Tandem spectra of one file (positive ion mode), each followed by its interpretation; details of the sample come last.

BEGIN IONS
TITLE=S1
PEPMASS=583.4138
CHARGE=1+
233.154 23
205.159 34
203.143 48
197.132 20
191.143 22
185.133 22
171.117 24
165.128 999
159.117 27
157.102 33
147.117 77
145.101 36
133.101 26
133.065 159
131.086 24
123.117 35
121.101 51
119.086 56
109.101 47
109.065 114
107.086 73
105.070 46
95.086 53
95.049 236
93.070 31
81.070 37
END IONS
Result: The ion is C40H55O3+. Another ion of the same compound would help confirm this. tR 10.3 min.
Assigned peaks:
95.049 C6H7O+
95.086 C7H11+
105.070 C8H9+
107.086 C8H11+
109.065 C7H9O+
109.101 C8H13+
119.086 C9H11+
121.101 C9H13+
133.065 C9H9O+
147.117 C11H15+
165.128 C11H17O+
203.143 C14H19O+

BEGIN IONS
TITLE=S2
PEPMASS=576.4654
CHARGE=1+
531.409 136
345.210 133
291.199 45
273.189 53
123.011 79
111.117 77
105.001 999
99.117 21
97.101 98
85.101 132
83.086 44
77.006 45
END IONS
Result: Ion C32H66NO5S+, likely [M+NH4]+ of C32H62O5S; structure open. Likely class: Carboxylic acids and derivatives. tR 10.4 min.
Assigned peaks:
77.006 C2H5OS+
83.086 C6H11+
85.101 C6H13+
97.101 C7H13+
105.001 C3H5O2S+
111.117 C8H15+
123.011 C3H7O3S+
273.189 C15H29O2S+
291.199 C15H31O3S+
531.409 C30H59O5S+ (C2H7N lost)

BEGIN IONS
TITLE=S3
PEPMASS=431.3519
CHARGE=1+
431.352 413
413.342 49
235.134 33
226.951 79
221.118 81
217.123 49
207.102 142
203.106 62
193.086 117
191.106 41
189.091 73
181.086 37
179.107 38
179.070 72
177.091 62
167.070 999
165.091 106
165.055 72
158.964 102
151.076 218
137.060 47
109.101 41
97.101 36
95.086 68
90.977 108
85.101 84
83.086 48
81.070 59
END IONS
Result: The ion is C28H47O3+. tR 10.5 min.
Assigned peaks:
81.070 C6H9+
83.086 C6H11+
85.101 C6H13+
95.086 C7H11+
109.101 C8H13+
137.060 C8H9O2+
151.076 C9H11O2+
165.055 C9H9O3+
165.091 C10H13O2+
167.070 C9H11O3+
177.091 C11H13O2+
179.070 C10H11O3+
189.091 C12H13O2+
191.106 C12H15O2+
193.086 C11H13O3+
203.106 C13H15O2+
207.102 C12H15O3+
217.123 C14H17O2+
221.118 C13H17O3+
413.342 C28H45O2+ (H2O lost)
431.352 precursor

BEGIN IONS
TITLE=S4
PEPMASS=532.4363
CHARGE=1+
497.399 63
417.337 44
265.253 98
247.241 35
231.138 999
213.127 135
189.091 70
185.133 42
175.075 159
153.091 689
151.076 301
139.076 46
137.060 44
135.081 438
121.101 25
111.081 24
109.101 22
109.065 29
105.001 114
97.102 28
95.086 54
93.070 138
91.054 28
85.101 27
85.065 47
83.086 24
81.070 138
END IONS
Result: The ion is C33H58NO4+. tR 10.5 min.
Assigned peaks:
81.070 C6H9+
85.065 C5H9O+
93.070 C7H9+
95.086 C7H11+
135.081 C9H11O+
137.060 C8H9O2+
139.076 C8H11O2+
151.076 C9H11O2+
153.091 C9H13O2+
175.075 C11H11O2+
185.133 C14H17+
189.091 C12H13O2+
213.127 C15H17O+
231.138 C15H19O2+
265.253 C18H33O+
417.337 C27H45O3+
497.399 C33H53O3+ (H2O + NH3 lost)

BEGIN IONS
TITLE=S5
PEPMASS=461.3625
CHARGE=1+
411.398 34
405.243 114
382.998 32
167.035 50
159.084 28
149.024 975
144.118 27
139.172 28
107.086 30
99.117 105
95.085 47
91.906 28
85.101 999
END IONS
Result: Ion C29H49O4+, likely [M+H]+ of C29H48O4; structure open. tR 10.5 min.
Assigned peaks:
85.101 C6H13+
95.085 C7H11+
99.117 C7H15+
149.024 C8H5O3+
167.035 C8H7O4+

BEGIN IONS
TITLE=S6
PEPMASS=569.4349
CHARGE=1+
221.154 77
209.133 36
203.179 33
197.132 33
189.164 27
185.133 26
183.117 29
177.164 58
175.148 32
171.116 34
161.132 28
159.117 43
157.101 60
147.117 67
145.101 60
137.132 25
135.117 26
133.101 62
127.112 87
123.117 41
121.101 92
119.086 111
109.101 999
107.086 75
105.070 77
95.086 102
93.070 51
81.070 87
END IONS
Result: The ion is C40H57O2+. Likely class: Prenol lipids. tR 10.6 min.
Assigned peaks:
81.070 C6H9+
93.070 C7H9+
95.086 C7H11+
105.070 C8H9+
107.086 C8H11+
109.101 C8H13+
119.086 C9H11+
121.101 C9H13+
123.117 C9H15+
127.112 C8H15O+
133.101 C10H13+
145.101 C11H13+
147.117 C11H15+
157.101 C12H13+
159.117 C12H15+
177.164 C13H21+
221.154 C14H21O2+

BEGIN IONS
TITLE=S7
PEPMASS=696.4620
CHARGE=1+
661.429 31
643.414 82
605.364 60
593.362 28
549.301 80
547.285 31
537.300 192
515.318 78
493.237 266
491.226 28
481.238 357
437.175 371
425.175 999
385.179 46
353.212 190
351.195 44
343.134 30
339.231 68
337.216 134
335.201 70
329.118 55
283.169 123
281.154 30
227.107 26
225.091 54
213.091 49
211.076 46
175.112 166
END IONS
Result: Unknown. tR 10.6 min.

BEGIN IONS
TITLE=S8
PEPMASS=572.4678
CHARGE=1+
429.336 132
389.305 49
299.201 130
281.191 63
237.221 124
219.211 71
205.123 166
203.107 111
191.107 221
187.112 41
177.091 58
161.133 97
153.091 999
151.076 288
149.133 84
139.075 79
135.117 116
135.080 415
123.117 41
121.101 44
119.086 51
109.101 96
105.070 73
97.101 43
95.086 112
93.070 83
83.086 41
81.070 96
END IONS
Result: Ion C36H62NO4+, likely [M+NH4]+ of C36H58O4; structure open. tR 10.7 min.
Assigned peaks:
81.070 C6H9+
83.086 C6H11+
93.070 C7H9+
95.086 C7H11+
97.101 C7H13+
105.070 C8H9+
109.101 C8H13+
119.086 C9H11+
121.101 C9H13+
123.117 C9H15+
135.080 C9H11O+
135.117 C10H15+
139.075 C8H11O2+
149.133 C11H17+
151.076 C9H11O2+
153.091 C9H13O2+
161.133 C12H17+
177.091 C11H13O2+
187.112 C13H15O+
191.107 C12H15O2+
203.107 C13H15O2+
205.123 C13H17O2+
219.211 C16H27+
237.221 C16H29O+
281.191 C20H25O+
299.201 C20H27O2+
389.305 C25H41O3+
429.336 C28H45O3+

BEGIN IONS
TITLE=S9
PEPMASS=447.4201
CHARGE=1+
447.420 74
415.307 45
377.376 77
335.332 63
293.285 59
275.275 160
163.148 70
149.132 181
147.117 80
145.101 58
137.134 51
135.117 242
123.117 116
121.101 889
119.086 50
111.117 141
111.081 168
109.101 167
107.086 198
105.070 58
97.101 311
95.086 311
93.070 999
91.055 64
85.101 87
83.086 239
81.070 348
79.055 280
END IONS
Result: Best ion formula, uncertain: C30H55O2+. tR 10.7 min.
Assigned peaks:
79.055 C6H7+
81.070 C6H9+
83.086 C6H11+
85.101 C6H13+
91.055 C7H7+
93.070 C7H9+
95.086 C7H11+
97.101 C7H13+
105.070 C8H9+
107.086 C8H11+
109.101 C8H13+
111.081 C7H11O+
111.117 C8H15+
119.086 C9H11+
121.101 C9H13+
123.117 C9H15+
135.117 C10H15+
145.101 C11H13+
147.117 C11H15+
149.132 C11H17+
163.148 C12H19+
275.275 C20H35+
293.285 C20H37O+
335.332 C23H43O+
447.420 precursor

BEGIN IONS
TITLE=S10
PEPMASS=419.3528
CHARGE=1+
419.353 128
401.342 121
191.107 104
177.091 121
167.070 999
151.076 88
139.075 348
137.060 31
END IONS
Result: The ion is C27H47O3+. tR 10.8 min.
Assigned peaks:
139.075 C8H11O2+
151.076 C9H11O2+
167.070 C9H11O3+
177.091 C11H13O2+
191.107 C12H15O2+
401.342 C27H45O2+ (H2O lost)
419.353 precursor

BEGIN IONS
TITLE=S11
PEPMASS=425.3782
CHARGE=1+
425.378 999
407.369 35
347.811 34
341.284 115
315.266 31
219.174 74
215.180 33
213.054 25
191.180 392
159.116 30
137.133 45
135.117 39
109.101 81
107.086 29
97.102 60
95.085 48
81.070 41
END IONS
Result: The ion is C30H49O+. tR 11.0 min.
Assigned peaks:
81.070 C6H9+
95.085 C7H11+
97.102 C7H13+
107.086 C8H11+
109.101 C8H13+
135.117 C10H15+
137.133 C10H17+
191.180 C14H23+
215.180 C16H23+
219.174 C15H23O+
341.284 C24H37O+ (C6H12 lost)
407.369 C30H47+ (H2O lost)
425.378 precursor

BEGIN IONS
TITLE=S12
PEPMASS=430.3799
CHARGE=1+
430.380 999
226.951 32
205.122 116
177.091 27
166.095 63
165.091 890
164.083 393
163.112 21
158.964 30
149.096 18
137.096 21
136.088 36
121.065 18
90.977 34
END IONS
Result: Not annotated. tR 11.0 min.

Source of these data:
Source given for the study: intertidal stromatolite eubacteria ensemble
Acquired on: Q Exactive
Preparation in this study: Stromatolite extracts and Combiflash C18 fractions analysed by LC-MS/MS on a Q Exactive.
Run details: setting: intertidal pool
Dataset: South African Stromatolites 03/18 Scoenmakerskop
